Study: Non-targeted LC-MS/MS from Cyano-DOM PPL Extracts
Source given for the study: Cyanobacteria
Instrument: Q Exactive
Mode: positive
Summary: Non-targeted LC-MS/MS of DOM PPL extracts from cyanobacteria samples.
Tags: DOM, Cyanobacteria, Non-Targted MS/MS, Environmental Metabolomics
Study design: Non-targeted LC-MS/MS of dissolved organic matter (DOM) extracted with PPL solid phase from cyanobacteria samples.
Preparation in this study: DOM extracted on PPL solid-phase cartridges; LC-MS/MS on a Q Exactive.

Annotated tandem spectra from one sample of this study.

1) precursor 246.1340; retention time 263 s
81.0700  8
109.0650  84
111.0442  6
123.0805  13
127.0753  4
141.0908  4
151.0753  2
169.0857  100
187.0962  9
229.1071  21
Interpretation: Fragment formulas: 169.0857 C9H13O3+, 109.0650 C7H9O+. Ion formula C11H20NO5+; adduct and structure open.

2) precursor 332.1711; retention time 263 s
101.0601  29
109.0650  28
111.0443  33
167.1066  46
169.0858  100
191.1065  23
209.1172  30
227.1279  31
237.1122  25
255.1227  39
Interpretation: Main product ions: 255.1227 C13H19O5+, 227.1279 C12H19O4+, 209.1172 C12H17O3+, 169.0858 C9H13O3+, 167.1066 C10H15O2+, 111.0443 C6H7O2+. Likely formula C15H22O7 ([M+NH4]+, ion C15H26NO7+).

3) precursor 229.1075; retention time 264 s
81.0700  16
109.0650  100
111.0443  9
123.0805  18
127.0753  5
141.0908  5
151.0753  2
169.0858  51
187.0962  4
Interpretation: Assigned ions: 169.0858 C9H13O3+, 123.0805 C8H11O+, 109.0650 C7H9O+, 81.0700 C6H9+. Likely formula C11H16O5 ([M+H]+, ion C11H17O5+).

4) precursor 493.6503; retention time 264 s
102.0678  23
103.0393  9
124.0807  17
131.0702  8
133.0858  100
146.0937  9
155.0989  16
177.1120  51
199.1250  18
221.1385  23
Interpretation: No annotation.

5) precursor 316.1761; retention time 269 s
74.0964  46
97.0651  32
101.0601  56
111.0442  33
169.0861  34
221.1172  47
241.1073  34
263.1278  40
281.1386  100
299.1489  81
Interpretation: Fragments: 299.1489 C15H23O6+, 281.1386 C15H21O5+, 263.1278 C15H19O4+, 241.1073 C12H17O5+, 221.1172 C13H17O3+, 101.0601 C5H9O2+. Ion formula C15H26NO6+; adduct and structure open.

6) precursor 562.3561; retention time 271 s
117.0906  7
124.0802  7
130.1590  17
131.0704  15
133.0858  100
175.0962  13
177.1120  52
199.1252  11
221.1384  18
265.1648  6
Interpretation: No annotation.

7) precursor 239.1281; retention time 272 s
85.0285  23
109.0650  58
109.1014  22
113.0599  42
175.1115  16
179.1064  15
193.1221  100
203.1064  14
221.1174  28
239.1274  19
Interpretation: Main product ions: 221.1174 C13H17O3+, 193.1221 C12H17O2+, 113.0599 C6H9O2+, 109.0650 C7H9O+. Ion formula C13H19O4+; adduct and structure open.

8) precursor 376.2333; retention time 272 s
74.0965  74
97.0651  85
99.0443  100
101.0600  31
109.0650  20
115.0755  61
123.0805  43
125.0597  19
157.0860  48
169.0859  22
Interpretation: Peaks explained: 115.0755 C6H11O2+, 99.0443 C5H7O2+, 97.0651 C6H9O+. Ion formula C18H34NO7+; adduct and structure open.

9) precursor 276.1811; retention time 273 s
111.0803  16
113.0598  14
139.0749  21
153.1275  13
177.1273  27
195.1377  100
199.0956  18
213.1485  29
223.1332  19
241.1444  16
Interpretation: Main product ions: 213.1485 C12H21O3+, 195.1377 C12H19O2+. Ion formula C13H26NO5+; adduct and structure open.

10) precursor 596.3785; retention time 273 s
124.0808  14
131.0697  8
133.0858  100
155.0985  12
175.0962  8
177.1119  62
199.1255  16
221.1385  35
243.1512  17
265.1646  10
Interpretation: No annotation.

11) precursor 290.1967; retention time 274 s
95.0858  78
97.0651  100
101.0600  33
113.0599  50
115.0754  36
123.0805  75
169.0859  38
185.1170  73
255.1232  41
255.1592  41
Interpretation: Main product ions: 185.1170 C10H17O3+, 123.0805 C8H11O+, 97.0651 C6H9O+, 95.0858 C7H11+. Likely formula C14H24O5 ([M+NH4]+, ion C14H28NO5+).

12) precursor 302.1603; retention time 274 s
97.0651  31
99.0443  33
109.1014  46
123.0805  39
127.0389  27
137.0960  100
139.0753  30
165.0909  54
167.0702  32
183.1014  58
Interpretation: Fragments: 183.1014 C10H15O3+, 165.0909 C10H13O2+, 137.0960 C9H13O+. Ion formula C14H24NO6+; adduct and structure open.
